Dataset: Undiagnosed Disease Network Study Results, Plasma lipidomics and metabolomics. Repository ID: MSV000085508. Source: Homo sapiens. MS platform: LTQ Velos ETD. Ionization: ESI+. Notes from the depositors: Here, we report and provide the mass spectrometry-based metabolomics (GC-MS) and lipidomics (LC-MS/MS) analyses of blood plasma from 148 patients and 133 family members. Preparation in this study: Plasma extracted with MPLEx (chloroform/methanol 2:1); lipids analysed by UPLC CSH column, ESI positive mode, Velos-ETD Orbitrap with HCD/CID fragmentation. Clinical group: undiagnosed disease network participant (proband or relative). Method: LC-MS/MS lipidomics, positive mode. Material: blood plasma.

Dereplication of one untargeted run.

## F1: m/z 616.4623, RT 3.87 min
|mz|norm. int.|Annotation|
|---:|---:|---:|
|99.0802|0.04||
|115.0752|0.12|C6H11O2+|
|117.0908|1.00|C6H13O2+|
|175.1328|0.37|C9H19O3+|
|233.1745|0.12|C12H25O4+|
Annotation: PPG (10), CC(O)COC(C)COC(C)COC(C)COC(C)COC(C)COC(C)COC(C)COC(C)COC(C)CO or a close isomer (C30H62O11, [M+NH4]+). Likely class: Organooxygen compounds. (p = 0.95).
Candidates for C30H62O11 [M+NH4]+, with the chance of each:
PPG (10), CC(O)COC(C)COC(C)COC(C)COC(C)COC(C)COC(C)COC(C)COC(C)COC(C)CO 0.48
CC(O)COC(C)COC(C)COC(C)COC(C)COCC(C)OCC(C)OCC(C)OCC(C)OCC(C)O 0.10
other 0.42

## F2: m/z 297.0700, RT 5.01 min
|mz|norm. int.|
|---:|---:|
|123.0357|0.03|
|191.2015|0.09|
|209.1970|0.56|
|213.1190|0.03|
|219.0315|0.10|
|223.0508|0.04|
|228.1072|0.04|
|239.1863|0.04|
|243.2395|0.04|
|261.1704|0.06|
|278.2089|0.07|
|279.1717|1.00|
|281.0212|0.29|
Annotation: No annotation.

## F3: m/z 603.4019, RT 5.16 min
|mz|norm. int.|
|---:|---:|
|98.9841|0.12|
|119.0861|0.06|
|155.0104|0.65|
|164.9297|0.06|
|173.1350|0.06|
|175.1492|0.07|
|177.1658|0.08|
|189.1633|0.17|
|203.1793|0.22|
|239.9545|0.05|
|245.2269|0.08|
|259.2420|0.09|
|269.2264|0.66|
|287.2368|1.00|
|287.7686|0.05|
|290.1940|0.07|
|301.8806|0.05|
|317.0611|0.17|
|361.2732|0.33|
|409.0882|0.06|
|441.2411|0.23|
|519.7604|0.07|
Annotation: Unknown.

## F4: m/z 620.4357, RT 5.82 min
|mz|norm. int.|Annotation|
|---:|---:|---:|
|121.0646|0.22|C8H9O+|
|131.0703|0.06|C6H11O3+|
|133.0858|1.00|C6H13O3+|
|147.0802|0.14|C10H11O+|
|149.0960|0.04|C10H13O+|
|165.0909|0.32|C10H13O2+|
|167.1058|0.04|C10H15O2+|
|175.0963|0.04||
|177.1119|0.28|C8H17O4+|
|191.1067|0.06|C12H15O2+|
|209.1171|0.14|C12H17O3+|
|211.1330|0.03||
|221.1384|0.04|C10H21O5+|
|233.1897|0.55|C16H25O+|
|259.2051|0.08|C18H27O+|
|277.2159|0.93|C18H29O2+|
|303.2313|0.04||
|306.8519|0.03||
|321.2422|0.11|C20H33O3+|
|491.2849|0.07|C24H43O10+|
|603.4070|0.06|C32H59O10+ loss of NH3|
|620.4319|0.07|C32H62NO10+ (precursor)|
Annotation: C32H62NO10+; most likely C32H58O10 as [M+NH4]+. No structure assigned. Likely class: Benzene and substituted derivatives. (p = 1.00).
Candidates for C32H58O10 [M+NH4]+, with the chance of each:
Igepal CA, CC(C)(C)CC(C)(C)c1ccc(OCCOCCOCCOCCOCCOCCOCCOCCOCCO)cc1 0.44
CCCCCCCCc1ccc(OCCOCCOCCOCCOCCOCCOCCOCCOCCO)cc1 0.14
other 0.42

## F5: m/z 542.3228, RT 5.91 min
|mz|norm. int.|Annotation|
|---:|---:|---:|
|104.1067|0.39|C5H14NO+|
|184.0730|1.00|C5H15NO4P+|
|524.3133|0.08|C28H47NO6P+ loss of H2O|
|542.3234|0.14|C28H49NO7P+ (precursor)|
Annotation: [M+H]+ of LPC 20:5, C28H48NO7P (rule-based lipid annotation).

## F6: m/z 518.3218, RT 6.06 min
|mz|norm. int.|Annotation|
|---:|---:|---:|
|104.1067|0.39|C5H14NO+|
|184.0730|1.00|C5H15NO4P+|
|500.3132|0.09|C26H47NO6P+ loss of H2O|
|518.3237|0.19|C26H49NO7P+ (precursor)|
Annotation: lysophosphatidylcholine; LPC 18:3; C26H48NO7P; [M+H]+. The chain is known only by its carbons and double bonds.

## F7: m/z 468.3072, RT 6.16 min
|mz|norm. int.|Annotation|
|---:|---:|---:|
|104.1067|0.47|C5H14NO+|
|184.0731|1.00|C5H15NO4P+|
|285.2422|0.04|C17H33O3+|
|450.2977|0.12|C22H45NO6P+ loss of H2O|
|468.3083|0.30|C22H47NO7P+ (precursor)|
Annotation: [M+H]+ of LPC 14:0, C22H46NO7P (rule-based lipid annotation).

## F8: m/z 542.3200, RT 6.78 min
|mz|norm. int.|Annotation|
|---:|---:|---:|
|104.1068|0.40|C5H14NO+|
|146.9818|0.06|C2H5NaO4P+|
|483.2478|1.00|C23H41NaO7P+ loss of C3H9N|
|542.3215|0.28|C26H50NNaO7P+ (precursor)|
Annotation: C26H50NNaO7P+; most likely C26H50NO7P as [M+Na]+. No structure assigned. Likely class: Glycerophospholipids. (p = 0.99)

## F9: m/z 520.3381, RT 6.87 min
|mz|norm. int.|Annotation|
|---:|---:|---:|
|104.1067|0.46|C5H14NO+|
|184.0731|1.00|C5H15NO4P+|
|258.1097|0.03||
|502.3292|0.10|C26H49NO6P+ loss of H2O|
|520.3394|0.25|C26H51NO7P+ (precursor)|
Annotation: lysophosphatidylcholine; LPC 18:2; C26H50NO7P; [M+H]+.

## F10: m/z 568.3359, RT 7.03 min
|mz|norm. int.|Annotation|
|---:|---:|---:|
|104.1068|0.04|C5H14NO+|
|146.9818|1.00|C2H5NaO4P+|
|184.0732|0.08||
|363.2893|0.47|C23H39O3+|
|385.2712|0.17||
|509.2635|0.79|C25H43NaO7P+ loss of C3H9N|
|568.3374|0.13|C28H52NNaO7P+ (precursor)|
Annotation: Lipid LPC 20:3 (C28H52NO7P, [M+Na]+); chains and positions are not fixed. (p = 0.94)

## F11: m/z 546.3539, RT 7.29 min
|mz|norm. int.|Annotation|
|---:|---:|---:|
|104.1068|0.45|C5H14NO+|
|184.0732|1.00|C5H15NO4P+|
|528.3452|0.11|C28H51NO6P+ loss of H2O|
|546.3555|0.23|C28H53NO7P+ (precursor)|
Annotation: lysophosphatidylcholine; LPC 20:3; C28H52NO7P; [M+H]+.

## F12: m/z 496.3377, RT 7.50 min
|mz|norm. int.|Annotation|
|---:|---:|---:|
|104.1068|0.48|C5H14NO+|
|184.0732|1.00|C5H15NO4P+|
|258.1100|0.03||
|313.2736|0.04||
|478.3293|0.12|C24H49NO6P+ loss of H2O|
|496.3399|0.30|C24H51NO7P+ (precursor)|
Annotation: Level 3: LPC 16:0 | C24H50NO7P | [M+H]+.

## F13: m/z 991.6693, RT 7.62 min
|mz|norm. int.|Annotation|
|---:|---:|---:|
|104.1068|0.47|C5H14NO+|
|184.0731|0.76|C5H15NO4P+|
|478.3292|0.15||
|496.3395|1.00||
Annotation: Composition C48H101N2O14P2+; not identified further. Likely class: Glycerophospholipids. (p = 0.99)

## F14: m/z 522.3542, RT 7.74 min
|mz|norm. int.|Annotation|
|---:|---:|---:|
|104.1067|0.45|C5H14NO+|
|184.0731|1.00|C5H15NO4P+|
|258.1100|0.03||
|339.2890|0.04||
|504.3448|0.12|C26H51NO6P+ loss of H2O|
|522.3553|0.28|C26H53NO7P+ (precursor)|
Annotation: [M+H]+ of LPC 18:1, C26H52NO7P (rule-based lipid annotation).

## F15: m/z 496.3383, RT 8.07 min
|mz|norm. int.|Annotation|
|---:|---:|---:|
|104.1068|0.39|C5H14NO+|
|184.0731|1.00|C5H15NO4P+|
|478.3288|0.09|C24H49NO6P+ loss of H2O|
|496.3394|0.24|C24H51NO7P+ (precursor)|
Annotation: Fragments are those of a lysophosphatidylcholine. Mass fits LPC 16:0, C24H50NO7P, as [M+H]+. Branching and the place of the chain on the backbone are not determined.

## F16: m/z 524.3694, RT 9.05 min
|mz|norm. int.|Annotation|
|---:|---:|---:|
|104.1067|0.47|C5H14NO+|
|184.0730|1.00|C5H15NO4P+|
|258.1098|0.03||
|341.3044|0.04||
|506.3598|0.13|C26H53NO6P+ loss of H2O|
|524.3706|0.32|C26H55NO7P+ (precursor)|
Annotation: LPC 18:0, C26H54NO7P, [M+H]+; lysophosphatidylcholine by its class-specific fragments.

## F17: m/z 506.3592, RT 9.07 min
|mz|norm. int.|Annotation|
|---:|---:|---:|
|124.9999|0.03|C2H6O4P+|
|163.0157|0.05|C5H8O4P+|
|181.0263|0.02|C5H10O5P+|
|184.0734|0.01|C5H15NO4P+|
|311.2949|0.01||
|447.2872|0.17|C23H44O6P+ loss of C3H9N|
|448.2907|0.04||
|506.3601|1.00|C26H53NO6P+ (precursor)|
Annotation: [M+H]+ of LPC O-18:2, C26H52NO6P; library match, given at the level the spectrum supports. Compound class: ether lysophosphatidylcholine.

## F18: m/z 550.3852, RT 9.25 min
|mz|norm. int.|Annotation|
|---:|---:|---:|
|104.1068|0.45|C5H14NO+|
|184.0732|1.00|C5H15NO4P+|
|367.3209|0.03||
|532.3761|0.11|C28H55NO6P+ loss of H2O|
|550.3863|0.28|C28H57NO7P+ (precursor)|
Annotation: Level 3: LPC 20:1 | C28H56NO7P | [M+H]+.

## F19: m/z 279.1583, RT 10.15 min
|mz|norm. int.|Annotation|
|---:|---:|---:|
|149.0231|1.00|C8H5O3+|
Annotation: C16H23O4+; most likely C16H22O4 as [M+H]+. No structure assigned. Likely class: Benzene and substituted derivatives. (p = 0.95).
Candidates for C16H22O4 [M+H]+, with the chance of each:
Dibutyl phthalate, CCCCOC(=O)c1ccccc1C(=O)OCCCC 0.30
Diisobutyl phthalate, CC(C)COC(=O)c1ccccc1C(=O)OCC(C)C 0.06
Octyl hydrogen phthalate, CCCCCCCCOC(=O)c1ccccc1C(=O)O 0.04
other 0.60

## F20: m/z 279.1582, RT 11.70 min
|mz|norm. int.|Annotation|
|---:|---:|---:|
|149.0231|1.00|C8H5O3+|
Annotation: C16H23O4+; most likely C16H22O4 as [M+H]+. No structure assigned. Likely class: Benzene and substituted derivatives. (p = 0.95).
Candidates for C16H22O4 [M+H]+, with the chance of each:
Dibutyl phthalate, CCCCOC(=O)c1ccccc1C(=O)OCCCC 0.30
Octyl hydrogen phthalate, CCCCCCCCOC(=O)c1ccccc1C(=O)O 0.06
Diisobutyl phthalate, CC(C)COC(=O)c1ccccc1C(=O)OCC(C)C 0.05
other 0.59
